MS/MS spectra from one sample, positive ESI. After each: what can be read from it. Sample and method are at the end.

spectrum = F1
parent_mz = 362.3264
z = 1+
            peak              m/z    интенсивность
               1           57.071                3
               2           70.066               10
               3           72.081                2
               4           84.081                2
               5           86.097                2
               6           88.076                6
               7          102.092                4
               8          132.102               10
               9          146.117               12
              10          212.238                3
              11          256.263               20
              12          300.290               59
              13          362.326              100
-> The ion is C20H44NO4+. Likely class: Organonitrogen compounds. Energy setting: 27.5.
Assigned peaks: m/z 57.071 C4H9+; m/z 70.066 C4H8N+; m/z 86.097 C5H12N+; m/z 88.076 C4H10NO+; m/z 102.092 C5H12NO+; m/z 132.102 C6H14NO2+; m/z 146.117 C7H16NO2+; m/z 212.238 C14H30N+; m/z 256.263 C16H34NO+; m/z 300.290 C18H38NO2+ loss of C2H6O2; m/z 362.326 C20H44NO4+ (precursor)

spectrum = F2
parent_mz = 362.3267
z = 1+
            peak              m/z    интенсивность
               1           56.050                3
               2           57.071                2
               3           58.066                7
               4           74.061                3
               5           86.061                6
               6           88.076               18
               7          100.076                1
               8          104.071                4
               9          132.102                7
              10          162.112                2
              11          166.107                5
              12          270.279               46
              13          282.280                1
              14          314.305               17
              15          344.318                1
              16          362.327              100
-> The ion is C20H44NO4+. Likely class: Organonitrogen compounds. Energy setting: 27.5.
Assigned peaks: m/z 56.050 C3H6N+; m/z 57.071 C4H9+; m/z 58.066 C3H8N+; m/z 74.061 C3H8NO+; m/z 86.061 C4H8NO+; m/z 88.076 C4H10NO+; m/z 104.071 C4H10NO2+; m/z 132.102 C6H14NO2+; m/z 166.107 C6H16NO4+; m/z 270.279 C17H36NO+ loss of C3H8O3; m/z 314.305 C19H40NO2+ loss of CH4O2; m/z 362.327 C20H44NO4+ (precursor)

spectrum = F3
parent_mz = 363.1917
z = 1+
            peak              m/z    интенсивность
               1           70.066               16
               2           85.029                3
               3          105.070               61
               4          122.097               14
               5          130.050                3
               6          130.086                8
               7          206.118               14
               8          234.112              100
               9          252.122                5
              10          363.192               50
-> The ion is C19H27N2O5+. Likely class: Carboxylic acids and derivatives. Energy setting: 27.5.
Assigned peaks: m/z 70.066 C4H8N+; m/z 105.070 C8H9+; m/z 122.097 C8H12N+; m/z 130.086 C6H12NO2+; m/z 206.118 C12H16NO2+; m/z 234.112 C13H16NO3+; m/z 363.192 C19H27N2O5+ (precursor)

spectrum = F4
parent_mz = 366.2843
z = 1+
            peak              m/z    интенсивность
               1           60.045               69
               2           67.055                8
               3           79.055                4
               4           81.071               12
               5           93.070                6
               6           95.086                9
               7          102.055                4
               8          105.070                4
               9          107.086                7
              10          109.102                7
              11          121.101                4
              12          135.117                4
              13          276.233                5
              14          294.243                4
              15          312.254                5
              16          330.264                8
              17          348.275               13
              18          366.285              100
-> C18H40NO6+; most likely C18H39NO6 as [M+H]+. No structure assigned. Energy setting: 27.5.
Assigned peaks: m/z 60.045 C2H6NO+; m/z 67.055 C5H7+; m/z 79.055 C6H7+; m/z 81.071 C6H9+; m/z 93.070 C7H9+; m/z 95.086 C7H11+; m/z 102.055 C4H8NO2+; m/z 105.070 C8H9+; m/z 107.086 C8H11+; m/z 109.102 C8H13+; m/z 121.101 C9H13+; m/z 135.117 C10H15+; m/z 276.233 C18H30NO+ loss of H10O5; m/z 294.243 C18H32NO2+ loss of H8O4; m/z 312.254 C18H34NO3+ loss of 3 H2O; m/z 330.264 C18H36NO4+ loss of 2 H2O; m/z 348.275 C18H38NO5+ loss of H2O; m/z 366.285 C18H40NO6+ (precursor)

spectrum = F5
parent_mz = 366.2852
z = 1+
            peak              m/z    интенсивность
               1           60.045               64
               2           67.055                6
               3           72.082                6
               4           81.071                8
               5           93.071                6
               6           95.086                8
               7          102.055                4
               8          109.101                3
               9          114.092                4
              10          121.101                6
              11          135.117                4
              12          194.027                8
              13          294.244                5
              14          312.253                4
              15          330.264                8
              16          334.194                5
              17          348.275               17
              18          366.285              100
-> C18H40NO6+; most likely C18H39NO6 as [M+H]+. No structure assigned. Energy setting: 27.5.
Assigned peaks: m/z 60.045 C2H6NO+; m/z 67.055 C5H7+; m/z 72.082 C4H10N+; m/z 81.071 C6H9+; m/z 93.071 C7H9+; m/z 95.086 C7H11+; m/z 102.055 C4H8NO2+; m/z 109.101 C8H13+; m/z 114.092 C6H12NO+; m/z 121.101 C9H13+; m/z 135.117 C10H15+; m/z 294.244 C18H32NO2+ loss of H8O4; m/z 312.253 C18H34NO3+ loss of 3 H2O; m/z 330.264 C18H36NO4+ loss of 2 H2O; m/z 348.275 C18H38NO5+ loss of H2O; m/z 366.285 C18H40NO6+ (precursor)

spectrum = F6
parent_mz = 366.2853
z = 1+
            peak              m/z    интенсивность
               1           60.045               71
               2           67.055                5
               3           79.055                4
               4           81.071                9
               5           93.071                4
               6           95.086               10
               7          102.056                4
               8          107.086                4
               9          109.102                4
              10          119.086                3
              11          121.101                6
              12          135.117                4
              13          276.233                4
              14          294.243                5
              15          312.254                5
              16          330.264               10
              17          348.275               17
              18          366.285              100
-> C18H40NO6+; most likely C18H39NO6 as [M+H]+. No structure assigned. Energy setting: 27.5.
Assigned peaks: m/z 60.045 C2H6NO+; m/z 67.055 C5H7+; m/z 79.055 C6H7+; m/z 81.071 C6H9+; m/z 93.071 C7H9+; m/z 95.086 C7H11+; m/z 102.056 C4H8NO2+; m/z 107.086 C8H11+; m/z 109.102 C8H13+; m/z 119.086 C9H11+; m/z 121.101 C9H13+; m/z 135.117 C10H15+; m/z 276.233 C18H30NO+ loss of H10O5; m/z 294.243 C18H32NO2+ loss of H8O4; m/z 312.254 C18H34NO3+ loss of 3 H2O; m/z 330.264 C18H36NO4+ loss of 2 H2O; m/z 348.275 C18H38NO5+ loss of H2O; m/z 366.285 C18H40NO6+ (precursor)

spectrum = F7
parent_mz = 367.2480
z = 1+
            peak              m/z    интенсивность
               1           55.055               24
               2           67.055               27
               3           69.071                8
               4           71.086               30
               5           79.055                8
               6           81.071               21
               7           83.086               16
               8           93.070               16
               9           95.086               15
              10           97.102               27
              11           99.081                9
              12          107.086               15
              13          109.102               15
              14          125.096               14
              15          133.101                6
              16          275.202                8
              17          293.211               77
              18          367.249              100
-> The ion is C21H35O5+. Energy setting: 27.5.
Assigned peaks: m/z 55.055 C4H7+; m/z 67.055 C5H7+; m/z 69.071 C5H9+; m/z 71.086 C5H11+; m/z 79.055 C6H7+; m/z 81.071 C6H9+; m/z 83.086 C6H11+; m/z 93.070 C7H9+; m/z 95.086 C7H11+; m/z 97.102 C7H13+; m/z 99.081 C6H11O+; m/z 107.086 C8H11+; m/z 109.102 C8H13+; m/z 125.096 C8H13O+; m/z 133.101 C10H13+; m/z 275.202 C18H27O2+ loss of C3H8O3; m/z 293.211 C18H29O3+ loss of C3H6O2; m/z 367.249 C21H35O5+ (precursor)

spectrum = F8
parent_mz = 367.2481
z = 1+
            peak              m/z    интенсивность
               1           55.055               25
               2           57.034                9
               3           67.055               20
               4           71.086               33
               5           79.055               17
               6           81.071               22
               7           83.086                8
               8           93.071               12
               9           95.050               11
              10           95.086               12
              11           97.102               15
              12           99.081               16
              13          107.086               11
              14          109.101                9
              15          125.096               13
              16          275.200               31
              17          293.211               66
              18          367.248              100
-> The ion is C21H35O5+. Energy setting: 27.5.
Assigned peaks: m/z 55.055 C4H7+; m/z 57.034 C3H5O+; m/z 67.055 C5H7+; m/z 71.086 C5H11+; m/z 79.055 C6H7+; m/z 81.071 C6H9+; m/z 83.086 C6H11+; m/z 93.071 C7H9+; m/z 95.050 C6H7O+; m/z 95.086 C7H11+; m/z 97.102 C7H13+; m/z 99.081 C6H11O+; m/z 107.086 C8H11+; m/z 109.101 C8H13+; m/z 125.096 C8H13O+; m/z 293.211 C18H29O3+ loss of C3H6O2; m/z 367.248 C21H35O5+ (precursor)

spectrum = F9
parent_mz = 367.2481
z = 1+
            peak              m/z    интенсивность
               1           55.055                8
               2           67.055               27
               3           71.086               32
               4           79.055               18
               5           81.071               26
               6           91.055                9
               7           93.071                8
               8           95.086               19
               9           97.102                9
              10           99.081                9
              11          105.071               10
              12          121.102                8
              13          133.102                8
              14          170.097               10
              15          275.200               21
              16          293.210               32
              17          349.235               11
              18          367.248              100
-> The ion is C21H35O5+. Energy setting: 27.5.
Assigned peaks: m/z 55.055 C4H7+; m/z 67.055 C5H7+; m/z 71.086 C5H11+; m/z 79.055 C6H7+; m/z 81.071 C6H9+; m/z 91.055 C7H7+; m/z 93.071 C7H9+; m/z 95.086 C7H11+; m/z 97.102 C7H13+; m/z 99.081 C6H11O+; m/z 105.071 C8H9+; m/z 121.102 C9H13+; m/z 133.102 C10H13+; m/z 275.200 C18H27O2+ loss of C3H8O3; m/z 367.248 C21H35O5+ (precursor)

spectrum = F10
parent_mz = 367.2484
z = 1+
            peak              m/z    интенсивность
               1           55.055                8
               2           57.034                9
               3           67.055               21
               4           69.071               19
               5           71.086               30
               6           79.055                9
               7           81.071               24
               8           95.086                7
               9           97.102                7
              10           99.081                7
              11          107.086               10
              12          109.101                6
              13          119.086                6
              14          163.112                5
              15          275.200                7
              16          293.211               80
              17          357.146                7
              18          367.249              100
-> The ion is C21H35O5+. Energy setting: 27.5.
Assigned peaks: m/z 55.055 C4H7+; m/z 57.034 C3H5O+; m/z 67.055 C5H7+; m/z 69.071 C5H9+; m/z 71.086 C5H11+; m/z 79.055 C6H7+; m/z 81.071 C6H9+; m/z 95.086 C7H11+; m/z 97.102 C7H13+; m/z 99.081 C6H11O+; m/z 107.086 C8H11+; m/z 109.101 C8H13+; m/z 119.086 C9H11+; m/z 163.112 C11H15O+; m/z 293.211 C18H29O3+ loss of C3H6O2; m/z 367.249 C21H35O5+ (precursor)

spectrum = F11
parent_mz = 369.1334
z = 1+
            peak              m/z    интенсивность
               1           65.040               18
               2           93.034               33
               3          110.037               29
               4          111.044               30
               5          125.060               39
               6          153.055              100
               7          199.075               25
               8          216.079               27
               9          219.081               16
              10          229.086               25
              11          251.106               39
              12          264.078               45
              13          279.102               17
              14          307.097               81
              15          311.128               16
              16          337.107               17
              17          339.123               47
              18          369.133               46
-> C21H21O6+; most likely C21H20O6 as [M+H]+. No structure assigned. Energy setting: 27.5.
Assigned peaks: m/z 65.040 C5H5+; m/z 93.034 C6H5O+; m/z 110.037 C6H6O2+•; m/z 111.044 C6H7O2+; m/z 125.060 C7H9O2+; m/z 153.055 C8H9O3+; m/z 199.075 C13H11O2+; m/z 216.079 C13H12O3+•; m/z 219.081 C16H11O+; m/z 229.086 C14H13O3+; m/z 251.106 C17H15O2+; m/z 264.078 C17H12O3+•; m/z 279.102 C18H15O3+ loss of C3H6O3; m/z 307.097 C19H15O4+ loss of C2H6O2; m/z 311.128 C19H19O4+ loss of C2H2O2; m/z 337.107 C20H17O5+ loss of CH4O; m/z 339.123 C20H19O5+ loss of CH2O; m/z 369.133 C21H21O6+ (precursor)

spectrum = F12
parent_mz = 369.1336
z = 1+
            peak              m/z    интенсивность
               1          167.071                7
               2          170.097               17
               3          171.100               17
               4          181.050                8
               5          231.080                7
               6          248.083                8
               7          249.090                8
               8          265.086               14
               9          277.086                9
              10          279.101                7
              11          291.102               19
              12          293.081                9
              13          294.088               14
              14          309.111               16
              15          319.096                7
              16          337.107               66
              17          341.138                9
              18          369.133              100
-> The ion is C21H21O6+. Energy setting: 27.5.
Assigned peaks: m/z 167.071 C9H11O3+; m/z 181.050 C9H9O4+; m/z 248.083 C17H12O2+•; m/z 265.086 C17H13O3+; m/z 277.086 C18H13O3+ loss of C3H8O3; m/z 291.102 C19H15O3+ loss of C2H6O3; m/z 293.081 C18H13O4+ loss of C3H8O2; m/z 294.088 C18H14O4+•; m/z 337.107 C20H17O5+ loss of CH4O; m/z 341.138 C20H21O5+ loss of CO; m/z 369.133 C21H21O6+ (precursor)

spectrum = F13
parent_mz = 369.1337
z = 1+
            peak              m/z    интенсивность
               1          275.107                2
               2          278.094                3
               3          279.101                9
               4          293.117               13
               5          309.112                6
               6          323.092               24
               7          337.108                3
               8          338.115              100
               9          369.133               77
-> The ion is C21H21O6+. Energy setting: 27.5.
Assigned peaks: m/z 293.117 C19H17O3+ loss of C2H4O3; m/z 309.112 C19H17O4+ loss of C2H4O2; m/z 323.092 C19H15O5+ loss of C2H6O; m/z 338.115 C20H18O5+•; m/z 369.133 C21H21O6+ (precursor)

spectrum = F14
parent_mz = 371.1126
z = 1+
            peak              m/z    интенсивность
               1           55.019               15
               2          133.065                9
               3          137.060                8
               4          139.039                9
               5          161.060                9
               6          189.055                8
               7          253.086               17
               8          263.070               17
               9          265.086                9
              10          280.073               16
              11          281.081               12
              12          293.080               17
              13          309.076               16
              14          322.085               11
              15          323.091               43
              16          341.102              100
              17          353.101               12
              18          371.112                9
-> The ion is C20H19O7+. Energy setting: 27.5.
Assigned peaks: m/z 55.019 C3H3O+; m/z 133.065 C9H9O+; m/z 137.060 C8H9O2+; m/z 139.039 C7H7O3+; m/z 161.060 C10H9O2+; m/z 189.055 C11H9O3+; m/z 253.086 C16H13O3+; m/z 263.070 C17H11O3+; m/z 265.086 C17H13O3+; m/z 280.073 C17H12O4+•; m/z 281.081 C17H13O4+ loss of C3H6O3; m/z 293.080 C18H13O4+ loss of C2H6O3; m/z 309.076 C18H13O5+ loss of C2H6O2; m/z 322.085 C19H14O5+•; m/z 323.091 C19H15O5+ loss of CH4O2; m/z 341.102 C19H17O6+ loss of CH2O; m/z 371.112 C20H19O7+ (precursor)

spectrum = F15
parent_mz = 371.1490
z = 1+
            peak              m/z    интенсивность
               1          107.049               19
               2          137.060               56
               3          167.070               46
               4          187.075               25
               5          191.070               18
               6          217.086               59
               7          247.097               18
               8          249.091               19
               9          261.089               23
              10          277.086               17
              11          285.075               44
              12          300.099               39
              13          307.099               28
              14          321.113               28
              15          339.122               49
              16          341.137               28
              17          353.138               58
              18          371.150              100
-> The ion is C21H23O6+. Energy setting: 27.5.
Assigned peaks: m/z 107.049 C7H7O+; m/z 137.060 C8H9O2+; m/z 167.070 C9H11O3+; m/z 187.075 C12H11O2+; m/z 191.070 C11H11O3+; m/z 217.086 C13H13O3+; m/z 247.097 C14H15O4+; m/z 249.091 C17H13O2+; m/z 277.086 C18H13O3+ loss of C3H10O3; m/z 285.075 C16H13O5+ loss of C5H10O; m/z 300.099 C17H16O5+•; m/z 321.113 C20H17O4+ loss of CH6O2; m/z 353.138 C21H21O5+ loss of H2O; m/z 371.150 C21H23O6+ (precursor)

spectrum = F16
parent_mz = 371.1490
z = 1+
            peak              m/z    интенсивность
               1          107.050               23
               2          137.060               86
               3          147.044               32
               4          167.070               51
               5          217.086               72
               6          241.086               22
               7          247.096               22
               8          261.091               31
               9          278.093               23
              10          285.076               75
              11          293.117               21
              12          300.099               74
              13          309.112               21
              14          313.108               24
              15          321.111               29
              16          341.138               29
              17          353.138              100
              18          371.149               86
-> The ion is C21H23O6+. Energy setting: 27.5.
Assigned peaks: m/z 107.050 C7H7O+; m/z 137.060 C8H9O2+; m/z 147.044 C9H7O2+; m/z 167.070 C9H11O3+; m/z 217.086 C13H13O3+; m/z 241.086 C15H13O3+; m/z 247.096 C14H15O4+; m/z 261.091 C18H13O2+; m/z 285.076 C16H13O5+ loss of C5H10O; m/z 293.117 C19H17O3+ loss of C2H6O3; m/z 300.099 C17H16O5+•; m/z 309.112 C19H17O4+ loss of C2H6O2; m/z 313.108 C18H17O5+ loss of C3H6O; m/z 341.138 C20H21O5+ loss of CH2O; m/z 353.138 C21H21O5+ loss of H2O; m/z 371.149 C21H23O6+ (precursor)

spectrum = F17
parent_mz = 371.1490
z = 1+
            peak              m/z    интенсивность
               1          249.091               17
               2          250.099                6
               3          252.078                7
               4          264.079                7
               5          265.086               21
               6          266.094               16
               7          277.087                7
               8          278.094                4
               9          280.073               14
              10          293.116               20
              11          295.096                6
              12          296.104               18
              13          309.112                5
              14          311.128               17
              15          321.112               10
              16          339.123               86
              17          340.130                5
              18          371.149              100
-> The ion is C21H23O6+. Energy setting: 27.5.
Assigned peaks: m/z 249.091 C17H13O2+; m/z 265.086 C17H13O3+; m/z 266.094 C17H14O3+•; m/z 277.087 C18H13O3+ loss of C3H10O3; m/z 280.073 C17H12O4+•; m/z 296.104 C18H16O4+•; m/z 309.112 C19H17O4+ loss of C2H6O2; m/z 311.128 C19H19O4+ loss of C2H4O2; m/z 321.112 C20H17O4+ loss of CH6O2; m/z 339.123 C20H19O5+ loss of CH4O; m/z 371.149 C21H23O6+ (precursor)

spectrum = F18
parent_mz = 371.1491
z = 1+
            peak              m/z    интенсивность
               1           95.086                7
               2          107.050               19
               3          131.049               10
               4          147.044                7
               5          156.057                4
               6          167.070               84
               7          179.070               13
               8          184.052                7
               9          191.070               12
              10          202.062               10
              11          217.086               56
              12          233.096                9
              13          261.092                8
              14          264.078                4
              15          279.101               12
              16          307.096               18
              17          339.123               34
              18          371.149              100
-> The ion is C21H23O6+. Energy setting: 27.5.
Assigned peaks: m/z 95.086 C7H11+; m/z 107.050 C7H7O+; m/z 131.049 C9H7O+; m/z 147.044 C9H7O2+; m/z 167.070 C9H11O3+; m/z 179.070 C10H11O3+; m/z 191.070 C11H11O3+; m/z 202.062 C12H10O3+•; m/z 217.086 C13H13O3+; m/z 233.096 C17H13O+; m/z 261.092 C18H13O2+; m/z 279.101 C18H15O3+ loss of C3H8O3; m/z 307.096 C19H15O4+ loss of C2H8O2; m/z 339.123 C20H19O5+ loss of CH4O; m/z 371.149 C21H23O6+ (precursor)

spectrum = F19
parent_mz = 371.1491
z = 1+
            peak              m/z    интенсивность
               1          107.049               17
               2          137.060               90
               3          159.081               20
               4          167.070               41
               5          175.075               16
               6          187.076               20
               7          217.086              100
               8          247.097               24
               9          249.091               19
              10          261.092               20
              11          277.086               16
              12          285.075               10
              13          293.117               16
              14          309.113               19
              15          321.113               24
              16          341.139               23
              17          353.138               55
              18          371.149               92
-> The ion is C21H23O6+. Energy setting: 27.5.
Assigned peaks: m/z 107.049 C7H7O+; m/z 137.060 C8H9O2+; m/z 159.081 C11H11O+; m/z 167.070 C9H11O3+; m/z 175.075 C11H11O2+; m/z 187.076 C12H11O2+; m/z 217.086 C13H13O3+; m/z 247.097 C14H15O4+; m/z 249.091 C17H13O2+; m/z 261.092 C18H13O2+; m/z 277.086 C18H13O3+ loss of C3H10O3; m/z 293.117 C19H17O3+ loss of C2H6O3; m/z 309.113 C19H17O4+ loss of C2H6O2; m/z 321.113 C20H17O4+ loss of CH6O2; m/z 341.139 C20H21O5+ loss of CH2O; m/z 353.138 C21H21O5+ loss of H2O; m/z 371.149 C21H23O6+ (precursor)

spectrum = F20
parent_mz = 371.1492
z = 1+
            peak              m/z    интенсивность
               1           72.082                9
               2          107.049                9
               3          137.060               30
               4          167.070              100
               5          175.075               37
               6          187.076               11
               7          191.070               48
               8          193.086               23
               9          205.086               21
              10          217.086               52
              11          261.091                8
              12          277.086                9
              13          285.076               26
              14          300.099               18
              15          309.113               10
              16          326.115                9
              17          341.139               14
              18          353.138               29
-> Tentative composition C21H23O6+. Energy setting: 27.5.
Assigned peaks: m/z 107.049 C7H7O+; m/z 137.060 C8H9O2+; m/z 167.070 C9H11O3+; m/z 175.075 C11H11O2+; m/z 187.076 C12H11O2+; m/z 191.070 C11H11O3+; m/z 193.086 C11H13O3+; m/z 205.086 C12H13O3+; m/z 217.086 C13H13O3+; m/z 261.091 C18H13O2+; m/z 277.086 C18H13O3+ loss of C3H10O3; m/z 285.076 C16H13O5+ loss of C5H10O; m/z 309.113 C19H17O4+ loss of C2H6O2; m/z 341.139 C20H21O5+ loss of CH2O

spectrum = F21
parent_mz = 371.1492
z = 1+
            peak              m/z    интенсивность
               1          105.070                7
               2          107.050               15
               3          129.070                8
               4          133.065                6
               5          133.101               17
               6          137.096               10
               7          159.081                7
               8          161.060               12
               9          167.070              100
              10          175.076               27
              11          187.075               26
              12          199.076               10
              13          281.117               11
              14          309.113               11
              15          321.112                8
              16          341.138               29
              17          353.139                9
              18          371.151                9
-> Tentative composition C21H23O6+. Energy setting: 27.5.
Assigned peaks: m/z 105.070 C8H9+; m/z 107.050 C7H7O+; m/z 129.070 C10H9+; m/z 133.065 C9H9O+; m/z 133.101 C10H13+; m/z 137.096 C9H13O+; m/z 159.081 C11H11O+; m/z 161.060 C10H9O2+; m/z 167.070 C9H11O3+; m/z 175.076 C11H11O2+; m/z 187.075 C12H11O2+; m/z 199.076 C13H11O2+; m/z 281.117 C18H17O3+ loss of C3H6O3; m/z 309.113 C19H17O4+ loss of C2H6O2; m/z 321.112 C20H17O4+ loss of CH6O2; m/z 341.138 C20H21O5+ loss of CH2O; m/z 353.139 C21H21O5+ loss of H2O; m/z 371.151 C21H23O6+ (precursor)

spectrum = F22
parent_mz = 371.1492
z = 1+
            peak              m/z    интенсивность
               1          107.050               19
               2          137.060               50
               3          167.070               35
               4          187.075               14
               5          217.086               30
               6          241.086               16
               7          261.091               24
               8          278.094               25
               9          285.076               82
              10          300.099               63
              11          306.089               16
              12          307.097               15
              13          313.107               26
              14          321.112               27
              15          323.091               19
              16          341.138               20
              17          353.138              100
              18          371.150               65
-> The ion is C21H23O6+. Energy setting: 27.5.
Assigned peaks: m/z 107.050 C7H7O+; m/z 137.060 C8H9O2+; m/z 167.070 C9H11O3+; m/z 187.075 C12H11O2+; m/z 217.086 C13H13O3+; m/z 241.086 C15H13O3+; m/z 261.091 C18H13O2+; m/z 278.094 C18H14O3+•; m/z 285.076 C16H13O5+ loss of C5H10O; m/z 300.099 C17H16O5+•; m/z 306.089 C19H14O4+•; m/z 307.097 C19H15O4+ loss of C2H8O2; m/z 313.107 C18H17O5+ loss of C3H6O; m/z 321.112 C20H17O4+ loss of CH6O2; m/z 323.091 C19H15O5+ loss of C2H8O; m/z 341.138 C20H21O5+ loss of CH2O; m/z 353.138 C21H21O5+ loss of H2O; m/z 371.150 C21H23O6+ (precursor)

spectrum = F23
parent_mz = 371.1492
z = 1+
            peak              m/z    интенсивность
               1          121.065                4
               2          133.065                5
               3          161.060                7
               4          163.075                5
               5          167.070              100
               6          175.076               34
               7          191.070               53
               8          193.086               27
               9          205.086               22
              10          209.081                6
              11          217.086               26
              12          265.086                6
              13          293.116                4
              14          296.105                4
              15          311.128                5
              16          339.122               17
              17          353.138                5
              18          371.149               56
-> The ion is C21H23O6+. Energy setting: 27.5.
Assigned peaks: m/z 133.065 C9H9O+; m/z 161.060 C10H9O2+; m/z 163.075 C10H11O2+; m/z 167.070 C9H11O3+; m/z 175.076 C11H11O2+; m/z 191.070 C11H11O3+; m/z 193.086 C11H13O3+; m/z 205.086 C12H13O3+; m/z 209.081 C11H13O4+; m/z 217.086 C13H13O3+; m/z 265.086 C17H13O3+; m/z 311.128 C19H19O4+ loss of C2H4O2; m/z 339.122 C20H19O5+ loss of CH4O; m/z 353.138 C21H21O5+ loss of H2O; m/z 371.149 C21H23O6+ (precursor)

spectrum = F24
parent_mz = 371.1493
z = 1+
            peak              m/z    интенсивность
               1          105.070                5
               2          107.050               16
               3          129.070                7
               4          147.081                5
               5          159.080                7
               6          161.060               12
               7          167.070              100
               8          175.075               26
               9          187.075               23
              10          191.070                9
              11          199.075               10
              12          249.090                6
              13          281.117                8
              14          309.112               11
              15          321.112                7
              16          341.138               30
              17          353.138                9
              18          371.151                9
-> Tentative composition C21H23O6+. Energy setting: 27.5.
Assigned peaks: m/z 105.070 C8H9+; m/z 107.050 C7H7O+; m/z 129.070 C10H9+; m/z 147.081 C10H11O+; m/z 159.080 C11H11O+; m/z 161.060 C10H9O2+; m/z 167.070 C9H11O3+; m/z 175.075 C11H11O2+; m/z 187.075 C12H11O2+; m/z 191.070 C11H11O3+; m/z 199.075 C13H11O2+; m/z 281.117 C18H17O3+ loss of C3H6O3; m/z 309.112 C19H17O4+ loss of C2H6O2; m/z 321.112 C20H17O4+ loss of CH6O2; m/z 341.138 C20H21O5+ loss of CH2O; m/z 353.138 C21H21O5+ loss of H2O; m/z 371.151 C21H23O6+ (precursor)

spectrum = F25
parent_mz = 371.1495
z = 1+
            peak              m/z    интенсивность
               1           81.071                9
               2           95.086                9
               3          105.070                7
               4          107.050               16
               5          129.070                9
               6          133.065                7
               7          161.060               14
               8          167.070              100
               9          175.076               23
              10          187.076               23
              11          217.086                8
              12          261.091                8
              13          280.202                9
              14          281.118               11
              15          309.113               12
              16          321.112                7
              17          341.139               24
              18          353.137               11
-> Tentative composition C21H23O6+. Energy setting: 27.5.
Assigned peaks: m/z 81.071 C6H9+; m/z 95.086 C7H11+; m/z 105.070 C8H9+; m/z 107.050 C7H7O+; m/z 129.070 C10H9+; m/z 133.065 C9H9O+; m/z 161.060 C10H9O2+; m/z 167.070 C9H11O3+; m/z 175.076 C11H11O2+; m/z 187.076 C12H11O2+; m/z 217.086 C13H13O3+; m/z 261.091 C18H13O2+; m/z 281.118 C18H17O3+ loss of C3H6O3; m/z 309.113 C19H17O4+ loss of C2H6O2; m/z 321.112 C20H17O4+ loss of CH6O2; m/z 341.139 C20H21O5+ loss of CH2O

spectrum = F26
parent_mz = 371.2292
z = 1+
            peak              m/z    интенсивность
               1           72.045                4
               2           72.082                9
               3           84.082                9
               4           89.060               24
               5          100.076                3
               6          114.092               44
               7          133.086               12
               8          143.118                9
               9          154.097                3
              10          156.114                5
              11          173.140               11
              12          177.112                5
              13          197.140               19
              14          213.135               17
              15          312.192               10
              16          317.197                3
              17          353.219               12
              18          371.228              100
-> Tentative composition C17H31N4O5+. Energy setting: 27.5.
Assigned peaks: m/z 72.045 C3H6NO+; m/z 72.082 C4H10N+; m/z 84.082 C5H10N+; m/z 100.076 C5H10NO+; m/z 114.092 C6H12NO+; m/z 143.118 C7H15N2O+; m/z 154.097 C7H12N3O+; m/z 156.114 C7H14N3O+; m/z 173.140 C7H17N4O+; m/z 197.140 C9H17N4O+; m/z 213.135 C9H17N4O2+; m/z 312.192 C15H26N3O4+ loss of C2H5NO; m/z 317.197 C17H25N4O2+ loss of 3 H2O; m/z 353.219 C17H29N4O4+ loss of H2O; m/z 371.228 C17H31N4O5+ (precursor)

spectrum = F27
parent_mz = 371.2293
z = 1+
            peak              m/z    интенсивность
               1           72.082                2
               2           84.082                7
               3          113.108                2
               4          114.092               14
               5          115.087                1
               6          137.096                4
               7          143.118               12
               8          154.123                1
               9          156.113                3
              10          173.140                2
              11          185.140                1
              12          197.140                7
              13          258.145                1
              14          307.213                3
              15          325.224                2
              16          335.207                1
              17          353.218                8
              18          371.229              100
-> C17H31N4O5+; most likely C17H30N4O5 as [M+H]+. No structure assigned. Likely class: Carboxylic acids and derivatives. Energy setting: 27.5.
Assigned peaks: m/z 72.082 C4H10N+; m/z 84.082 C5H10N+; m/z 113.108 C6H13N2+; m/z 114.092 C6H12NO+; m/z 115.087 C5H11N2O+; m/z 137.096 C9H13O+; m/z 143.118 C7H15N2O+; m/z 154.123 C9H16NO+; m/z 156.113 C7H14N3O+; m/z 173.140 C7H17N4O+; m/z 185.140 C8H17N4O+; m/z 197.140 C9H17N4O+; m/z 258.145 C11H20N3O4+; m/z 307.213 C16H27N4O2+ loss of CH2O2 + H2O; m/z 325.224 C16H29N4O3+ loss of CH2O2; m/z 335.207 C17H27N4O3+ loss of 2 H2O; m/z 353.218 C17H29N4O4+ loss of H2O; m/z 371.229 C17H31N4O5+ (precursor)

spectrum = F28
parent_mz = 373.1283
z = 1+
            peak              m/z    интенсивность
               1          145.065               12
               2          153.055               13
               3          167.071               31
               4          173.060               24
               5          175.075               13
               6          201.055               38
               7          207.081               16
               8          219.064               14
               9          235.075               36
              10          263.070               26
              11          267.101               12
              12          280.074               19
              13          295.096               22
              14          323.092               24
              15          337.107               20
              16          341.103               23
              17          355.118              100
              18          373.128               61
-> C20H21O7+; most likely C20H20O7 as [M+H]+. No structure assigned. Energy setting: 27.5.
Assigned peaks: m/z 145.065 C10H9O+; m/z 153.055 C8H9O3+; m/z 167.071 C9H11O3+; m/z 173.060 C11H9O2+; m/z 175.075 C11H11O2+; m/z 201.055 C12H9O3+; m/z 207.081 C15H11O+; m/z 235.075 C16H11O2+; m/z 263.070 C17H11O3+; m/z 267.101 C17H15O3+; m/z 280.074 C17H12O4+•; m/z 295.096 C18H15O4+ loss of C2H6O3; m/z 323.092 C19H15O5+ loss of CH6O2; m/z 337.107 C20H17O5+ loss of 2 H2O; m/z 341.103 C19H17O6+ loss of CH4O; m/z 355.118 C20H19O6+ loss of H2O; m/z 373.128 C20H21O7+ (precursor)

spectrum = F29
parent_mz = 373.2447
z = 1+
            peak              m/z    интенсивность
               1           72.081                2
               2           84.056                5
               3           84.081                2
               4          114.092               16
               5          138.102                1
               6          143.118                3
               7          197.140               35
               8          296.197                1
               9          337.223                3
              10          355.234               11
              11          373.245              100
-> Tentative composition C17H33N4O5+. Energy setting: 27.5.
Assigned peaks: m/z 72.081 C4H10N+; m/z 84.056 C3H6N3+; m/z 84.081 C5H10N+; m/z 114.092 C6H12NO+; m/z 143.118 C7H15N2O+; m/z 197.140 C9H17N4O+; m/z 355.234 C17H31N4O4+ loss of H2O; m/z 373.245 C17H33N4O5+ (precursor)

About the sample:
Species named by the depositors: Selaginella moellendorffii
Mass spectrometer: Q Exactive
Title: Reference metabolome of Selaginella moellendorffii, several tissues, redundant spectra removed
